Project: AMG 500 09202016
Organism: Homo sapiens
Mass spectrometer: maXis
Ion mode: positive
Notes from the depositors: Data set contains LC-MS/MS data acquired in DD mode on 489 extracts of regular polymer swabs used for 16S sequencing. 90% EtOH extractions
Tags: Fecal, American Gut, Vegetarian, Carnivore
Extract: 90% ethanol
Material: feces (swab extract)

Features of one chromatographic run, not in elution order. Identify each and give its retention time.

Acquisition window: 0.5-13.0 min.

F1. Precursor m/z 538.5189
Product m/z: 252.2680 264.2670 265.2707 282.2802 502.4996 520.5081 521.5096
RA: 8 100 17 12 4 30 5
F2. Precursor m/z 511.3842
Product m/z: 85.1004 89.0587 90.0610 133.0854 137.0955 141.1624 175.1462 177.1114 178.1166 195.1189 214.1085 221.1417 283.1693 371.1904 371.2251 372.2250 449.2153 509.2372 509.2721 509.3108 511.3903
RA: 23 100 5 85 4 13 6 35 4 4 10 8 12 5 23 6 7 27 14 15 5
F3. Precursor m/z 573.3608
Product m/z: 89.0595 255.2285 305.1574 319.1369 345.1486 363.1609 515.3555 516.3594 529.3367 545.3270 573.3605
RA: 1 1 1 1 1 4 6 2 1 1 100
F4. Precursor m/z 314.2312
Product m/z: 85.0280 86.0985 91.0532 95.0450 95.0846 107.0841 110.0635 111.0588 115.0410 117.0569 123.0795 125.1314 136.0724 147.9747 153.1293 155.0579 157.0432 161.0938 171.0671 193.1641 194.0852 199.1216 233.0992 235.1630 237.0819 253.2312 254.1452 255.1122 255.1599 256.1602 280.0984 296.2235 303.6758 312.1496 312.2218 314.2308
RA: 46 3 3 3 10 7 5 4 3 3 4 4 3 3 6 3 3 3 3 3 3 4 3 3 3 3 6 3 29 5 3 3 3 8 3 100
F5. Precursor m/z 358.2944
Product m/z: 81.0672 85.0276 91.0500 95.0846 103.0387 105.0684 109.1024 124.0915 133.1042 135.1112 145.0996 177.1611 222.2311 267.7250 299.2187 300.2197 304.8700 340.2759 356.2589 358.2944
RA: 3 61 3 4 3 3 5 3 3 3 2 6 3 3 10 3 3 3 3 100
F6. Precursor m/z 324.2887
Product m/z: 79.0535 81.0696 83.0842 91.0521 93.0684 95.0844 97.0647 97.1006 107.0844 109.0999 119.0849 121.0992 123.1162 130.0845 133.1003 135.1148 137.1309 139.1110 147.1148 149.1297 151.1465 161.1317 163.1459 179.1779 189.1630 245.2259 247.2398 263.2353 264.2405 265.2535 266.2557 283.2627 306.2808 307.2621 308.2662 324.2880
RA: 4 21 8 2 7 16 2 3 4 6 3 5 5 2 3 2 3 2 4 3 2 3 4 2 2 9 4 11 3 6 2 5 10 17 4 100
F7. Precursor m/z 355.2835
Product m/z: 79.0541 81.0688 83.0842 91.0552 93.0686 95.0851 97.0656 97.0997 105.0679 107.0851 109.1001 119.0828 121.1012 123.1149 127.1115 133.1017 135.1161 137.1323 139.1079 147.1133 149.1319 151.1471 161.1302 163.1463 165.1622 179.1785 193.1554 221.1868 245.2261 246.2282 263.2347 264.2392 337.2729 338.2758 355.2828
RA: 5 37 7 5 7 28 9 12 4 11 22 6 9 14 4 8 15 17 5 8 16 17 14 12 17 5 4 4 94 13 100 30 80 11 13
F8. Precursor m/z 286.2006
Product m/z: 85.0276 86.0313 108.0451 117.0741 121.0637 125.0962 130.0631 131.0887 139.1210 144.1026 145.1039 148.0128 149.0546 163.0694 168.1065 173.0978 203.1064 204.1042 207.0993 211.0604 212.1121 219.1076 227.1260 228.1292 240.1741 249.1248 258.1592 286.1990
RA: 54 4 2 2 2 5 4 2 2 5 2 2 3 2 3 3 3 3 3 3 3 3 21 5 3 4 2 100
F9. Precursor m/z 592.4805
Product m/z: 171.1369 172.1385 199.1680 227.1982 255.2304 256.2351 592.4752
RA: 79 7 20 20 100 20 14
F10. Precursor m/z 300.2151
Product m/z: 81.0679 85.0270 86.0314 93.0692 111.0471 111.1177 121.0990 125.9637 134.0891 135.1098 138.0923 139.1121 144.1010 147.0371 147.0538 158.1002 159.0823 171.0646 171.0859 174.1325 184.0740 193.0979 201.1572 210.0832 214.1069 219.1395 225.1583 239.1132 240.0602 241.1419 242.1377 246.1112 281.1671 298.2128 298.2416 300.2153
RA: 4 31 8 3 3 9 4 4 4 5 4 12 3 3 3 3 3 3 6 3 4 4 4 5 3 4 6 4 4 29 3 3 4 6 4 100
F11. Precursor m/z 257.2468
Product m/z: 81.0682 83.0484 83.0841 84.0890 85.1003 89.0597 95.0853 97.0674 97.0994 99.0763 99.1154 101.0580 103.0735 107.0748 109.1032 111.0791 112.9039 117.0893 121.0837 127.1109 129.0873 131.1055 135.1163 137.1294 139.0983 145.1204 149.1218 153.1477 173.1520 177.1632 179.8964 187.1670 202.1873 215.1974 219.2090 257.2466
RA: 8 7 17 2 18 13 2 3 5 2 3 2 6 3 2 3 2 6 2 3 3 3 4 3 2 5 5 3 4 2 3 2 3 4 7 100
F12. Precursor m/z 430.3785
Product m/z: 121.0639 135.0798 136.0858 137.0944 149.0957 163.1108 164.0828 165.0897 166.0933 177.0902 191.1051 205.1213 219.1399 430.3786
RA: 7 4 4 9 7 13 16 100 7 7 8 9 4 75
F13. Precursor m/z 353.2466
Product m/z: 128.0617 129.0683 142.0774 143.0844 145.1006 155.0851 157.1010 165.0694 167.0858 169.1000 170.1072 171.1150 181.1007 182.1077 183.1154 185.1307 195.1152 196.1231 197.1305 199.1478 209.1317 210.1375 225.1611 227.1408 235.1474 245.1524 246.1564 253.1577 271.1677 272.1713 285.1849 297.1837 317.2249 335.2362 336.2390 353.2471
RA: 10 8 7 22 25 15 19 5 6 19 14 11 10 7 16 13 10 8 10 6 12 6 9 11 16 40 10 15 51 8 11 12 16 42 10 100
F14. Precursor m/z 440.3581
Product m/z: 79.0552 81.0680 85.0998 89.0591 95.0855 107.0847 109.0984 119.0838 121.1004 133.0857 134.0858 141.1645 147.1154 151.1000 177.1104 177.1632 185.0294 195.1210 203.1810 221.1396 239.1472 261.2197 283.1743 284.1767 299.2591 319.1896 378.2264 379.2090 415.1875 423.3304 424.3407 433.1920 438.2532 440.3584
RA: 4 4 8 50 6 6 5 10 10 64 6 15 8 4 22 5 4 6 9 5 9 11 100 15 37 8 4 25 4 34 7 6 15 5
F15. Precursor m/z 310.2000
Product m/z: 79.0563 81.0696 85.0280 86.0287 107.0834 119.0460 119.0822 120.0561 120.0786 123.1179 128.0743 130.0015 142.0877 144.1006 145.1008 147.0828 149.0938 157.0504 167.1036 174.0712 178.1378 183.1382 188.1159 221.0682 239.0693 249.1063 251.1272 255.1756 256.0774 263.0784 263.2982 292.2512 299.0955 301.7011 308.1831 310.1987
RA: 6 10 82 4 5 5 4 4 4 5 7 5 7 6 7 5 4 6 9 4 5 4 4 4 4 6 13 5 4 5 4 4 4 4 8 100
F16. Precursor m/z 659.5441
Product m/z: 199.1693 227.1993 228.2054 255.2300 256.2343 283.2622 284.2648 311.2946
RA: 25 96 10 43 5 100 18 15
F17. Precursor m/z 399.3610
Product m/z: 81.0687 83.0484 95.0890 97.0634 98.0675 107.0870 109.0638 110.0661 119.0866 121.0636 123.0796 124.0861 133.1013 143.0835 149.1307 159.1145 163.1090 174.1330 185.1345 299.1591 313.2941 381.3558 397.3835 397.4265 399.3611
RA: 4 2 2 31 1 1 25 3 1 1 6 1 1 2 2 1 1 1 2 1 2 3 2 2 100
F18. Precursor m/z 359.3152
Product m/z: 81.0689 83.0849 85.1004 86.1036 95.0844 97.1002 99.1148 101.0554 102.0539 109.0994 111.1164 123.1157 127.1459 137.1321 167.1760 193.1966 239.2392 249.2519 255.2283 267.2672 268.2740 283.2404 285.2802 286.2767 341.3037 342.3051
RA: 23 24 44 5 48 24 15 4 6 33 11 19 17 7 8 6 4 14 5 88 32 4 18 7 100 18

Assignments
F1 (538.5189): Lipid Cer 18:1;O2/16:0 (C34H67NO3, [M+H]+), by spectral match. Class: ceramide. Observed at 8.9 min.
Fragment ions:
  252.2680 = C17H34N+
  264.2670 = C18H34N+
F2 (511.3842): C26H55O9+; most likely C26H54O9 as [M+H]+. No structure assigned. Class: Organooxygen compounds. Observed at 4.0 min.
Fragment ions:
  85.1004 = C6H13+
  89.0587 = C4H9O2+
  133.0854 = C6H13O3+
  137.0955 = C9H13O+
  141.1624 = C10H21+
  175.1462 = C13H19+
  177.1114 = C8H17O4+
  371.2251 = C16H35O9+
Ranked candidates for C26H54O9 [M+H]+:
  CCCCCCCCCCOCCOCCOCCOCCOCCOCCOCCOCCO (30%)
  CC(C)CCCCCCCOCCOCCOCCOCCOCCOCCOCCOCCO (4%)
  CCCCCC(CCC)COCCOCCOCCOCCOCCOCCOCCOCCO (4%)
  none of these (62%)
F3 (573.3608): C28H54NaO10+; most likely C28H54O10 as [M+Na]+. No structure assigned. Observed at 5.1 min.
Fragment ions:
  89.0595 = C4H9O2+
  255.2285 = C16H31O2+
  305.1574 = C14H25O7+
  319.1369 = C14H23O8+
  345.1486 = C14H26NaO8+
  515.3555 = C28H51O8+
  545.3270 = C26H50NaO10+
  573.3605 = precursor
Ranked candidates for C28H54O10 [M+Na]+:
  CCCCCCCCCCCCCC(=O)OCCOCCOCCOCCOCCOCCOCC(=O)O (in silico) (22%)
  none of these (78%)
F4 (314.2312): Composition C17H32NO4+; not identified further. Class: Fatty Acyls. Observed at 3.1 min.
Fragment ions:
  85.0280 = C4H5O2+
  91.0532 = C7H7+
  95.0846 = C7H11+
  107.0841 = C8H11+
  123.0795 = C8H11O+
  125.1314 = C9H17+
  314.2308 = precursor
F5 (358.2944): [M+H]+ of CAR 13:0, C20H39NO4 (rule-based lipid annotation). Observed at 4.2 min.
Fragment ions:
  85.0276 = C4H5O2+
  95.0846 = C7H11+
  103.0387 = C4H7O3+
  105.0684 = C8H9+
  145.0996 = C11H13+
  299.2187 = C17H31O4+
  358.2944 = precursor
F6 (324.2887): Composition C20H38NO2+; not identified further. Observed at 5.0 min.
Fragment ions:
  79.0535 = C6H7+
  81.0696 = C6H9+
  83.0842 = C6H11+
  93.0684 = C7H9+
  95.0844 = C7H11+
  97.0647 = C6H9O+
  97.1006 = C7H13+
  107.0844 = C8H11+
  109.0999 = C8H13+
  119.0849 = C9H11+
  123.1162 = C9H15+
  130.0845 = C6H12NO2+
  133.1003 = C10H13+
  135.1148 = C10H15+
  137.1309 = C10H17+
  139.1110 = C9H15O+
  147.1148 = C11H15+
  151.1465 = C11H19+
  161.1317 = C12H17+
  179.1779 = C13H23+
  245.2259 = C18H29+
  247.2398 = C18H31+
  263.2353 = C18H31O+
  283.2627 = C18H35O2+
  307.2621 = C20H35O2+
  324.2880 = precursor
F7 (355.2835): MG 18:2, C21H38O4, [M+H]+ (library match). (monoacylglycerol). Observed at 5.3 min.
Fragment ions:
  79.0541 = C6H7+
  81.0688 = C6H9+
  83.0842 = C6H11+
  93.0686 = C7H9+
  95.0851 = C7H11+
  97.0997 = C7H13+
  107.0851 = C8H11+
  109.1001 = C8H13+
  121.1012 = C9H13+
  135.1161 = C10H15+
  137.1323 = C10H17+
  149.1319 = C11H17+
  151.1471 = C11H19+
  163.1463 = C12H19+
  165.1622 = C12H21+
  179.1785 = C13H23+
  263.2347 = C18H31O+
  337.2729 = C21H37O3+
  355.2828 = precursor
F8 (286.2006): Composition C15H28NO4+; not identified further. Class: Fatty Acyls. Observed at 2.7 min.
Fragment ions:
  85.0276 = C4H5O2+
  121.0637 = C8H9O+
  227.1260 = C12H19O4+
  286.1990 = precursor
F9 (592.4805): C32H66NO8+; most likely C32H62O8 as [M+NH4]+. No structure assigned. Observed at 7.5 min.
Fragment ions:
  171.1369 = C10H19O2+
  199.1680 = C12H23O2+
  227.1982 = C14H27O2+
  255.2304 = C16H31O2+
  592.4752 = precursor
Ranked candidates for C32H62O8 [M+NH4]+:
  CCCCCCCCCCCCCC(=O)OCCOCCOCCOCCOCCOC(=O)CCCCCCC (in silico) (20%)
  CCCCCCCCCCCC(=O)OCCOCCOCCOCCOCCOC(=O)CCCCCCCCC (4%)
  none of these (76%)
F10 (300.2151): acylcarnitine; CAR 9:1; C16H29NO4; [M+H]+. Observed at 2.8 min.
Fragment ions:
  85.0270 = C4H5O2+
  93.0692 = C7H9+
  144.1010 = C7H14NO2+
  171.0646 = C8H11O4+
  214.1069 = C10H16NO4+
  241.1419 = C13H21O4+
  242.1377 = C12H20NO4+
  300.2153 = precursor
F11 (257.2468): Composition C16H33O2+; not identified further. Class: Fatty Acyls. Observed at 6.5 min.
Fragment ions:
  83.0484 = C5H7O+
  83.0841 = C6H11+
  85.1003 = C6H13+
  95.0853 = C7H11+
  99.1154 = C7H15+
  101.0580 = C5H9O2+
  111.0791 = C7H11O+
  117.0893 = C6H13O2+
  127.1109 = C8H15O+
  131.1055 = C7H15O2+
  135.1163 = C10H15+
  145.1204 = C8H17O2+
  173.1520 = C10H21O2+
  177.1632 = C13H21+
  187.1670 = C11H23O2+
  257.2466 = precursor
Ranked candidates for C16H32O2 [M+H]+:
  Methyl pentadecanoate, CCCCCCCCCCCCCCC(=O)OC (14%)
  Palmitic acid, CCCCCCCCCCCCCCCC(=O)O (4%)
  none of these (82%)
F12 (430.3785): Formula C29H50O2, ion [M]+. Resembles alpha-Tocopherol (Cc1c(C)c2c(c(C)c1O)CCC(C)(CCCC(C)CCCC(C)CCCC(C)C)O2) but not peak for peak; possibly an isomer. Chain, branch and double-bond positions are not determined. Compound class: Lipids and lipid-like molecules > Prenol lipids. Observed at 9.1 min.
Fragment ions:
  163.1108 = C11H15O+
  165.0897 = C10H13O2+
  205.1213 = C13H17O2+
  430.3786 = precursor
F13 (353.2466): Composition C24H33O2+; not identified further. Class: Steroids and steroid derivatives. Observed at 3.1 min.
Fragment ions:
  128.0617 = C10H8+•
  129.0683 = C10H9+
  142.0774 = C11H10+•
  143.0844 = C11H11+
  145.1006 = C11H13+
  155.0851 = C12H11+
  157.1010 = C12H13+
  165.0694 = C13H9+
  169.1000 = C13H13+
  170.1072 = C13H14+•
  171.1150 = C13H15+
  181.1007 = C14H13+
  182.1077 = C14H14+•
  183.1154 = C14H15+
  185.1307 = C14H17+
  195.1152 = C15H15+
  196.1231 = C15H16+•
  197.1305 = C15H17+
  199.1478 = C15H19+
  209.1317 = C16H17+
  210.1375 = C16H18+•
  225.1611 = C17H21+
  227.1408 = C16H19O+
  235.1474 = C18H19+
  245.1524 = C16H21O2+
  253.1577 = C18H21O+
  271.1677 = C18H23O2+
  297.1837 = C20H25O2+
  317.2249 = C24H29+
  335.2362 = C24H31O+
  353.2471 = precursor
F14 (440.3581): C22H50NO7+; most likely C22H46O7 as [M+NH4]+. No structure assigned. Class: Organooxygen compounds. Observed at 4.0 min.
Fragment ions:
  85.0998 = C6H13+
  89.0591 = C4H9O2+
  95.0855 = C7H11+
  107.0847 = C8H11+
  119.0838 = C9H11+
  121.1004 = C9H13+
  133.0857 = C6H13O3+
  147.1154 = C11H15+
  177.1104 = C8H17O4+
  177.1632 = C13H21+
  195.1210 = C8H19O5+
  239.1472 = C10H23O6+
  283.1743 = C12H27O7+
  423.3304 = C22H47O7+
  440.3584 = precursor
Ranked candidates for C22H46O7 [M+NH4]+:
  CCCCCCCCCCOCCOCCOCCOCCOCCOCCO (21%)
  CCCCCCCC(C)COCCOCCOCCOCCOCCOCCO (4%)
  none of these (75%)
F15 (310.2000): [M+H]+ of CAR 10:3, C17H27NO4 (rule-based lipid annotation). Observed at 2.8 min.
Fragment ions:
  81.0696 = C6H9+
  85.0280 = C4H5O2+
  144.1006 = C7H14NO2+
  145.1008 = C11H13+
  251.1272 = C14H19O4+
  310.1987 = precursor
F16 (659.5441): Composition C38H75O8+; not identified further. Another ion of the same compound would help confirm this. Observed at 9.0 min.
Fragment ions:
  227.1993 = C14H27O2+
  255.2300 = C16H31O2+
  283.2622 = C18H35O2+
F17 (399.3610): C28H47O+; most likely C28H46O as [M+H]+. No structure assigned. Class: Steroids and steroid derivatives. Observed at 9.0 min.
Fragment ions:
  81.0687 = C6H9+
  83.0484 = C5H7O+
  97.0634 = C6H9O+
  109.0638 = C7H9O+
  121.0636 = C8H9O+
  123.0796 = C8H11O+
  143.0835 = C11H11+
  149.1307 = C11H17+
  399.3611 = precursor
Ranked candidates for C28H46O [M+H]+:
  campest-4-en-3-one, CC(C)C(C)CCC(C)C1CCC2C3CCC4=CC(=O)CCC4(C)C3CCC12C (30%)
  CCC(C)CCCC(C)C1CCC2C3CCC4=CC(=O)CCC4(C)C3CCC12C (7%)
  CCC(CCCC1CCC2C3CCC4=CC(=O)CCC4(C)C3CCC12C)C(C)C (4%)
  CC(C)CCCC(C)C1CCC2C3C(C)CC4=CC(=O)CCC4(C)C3CCC12C (3%)
  none of these (56%)
F18 (359.3152): [M+H]+ of C21H42O4. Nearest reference: MG 18:0; the fit is partial. The spectrum gives chain length, not branching or attachment site. Belongs to monoacylglycerol. Observed at 6.5 min.
Fragment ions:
  81.0689 = C6H9+
  83.0849 = C6H11+
  85.1004 = C6H13+
  95.0844 = C7H11+
  97.1002 = C7H13+
  109.0994 = C8H13+
  111.1164 = C8H15+
  123.1157 = C9H15+
  137.1321 = C10H17+
  267.2672 = C18H35O+
  341.3037 = C21H41O3+
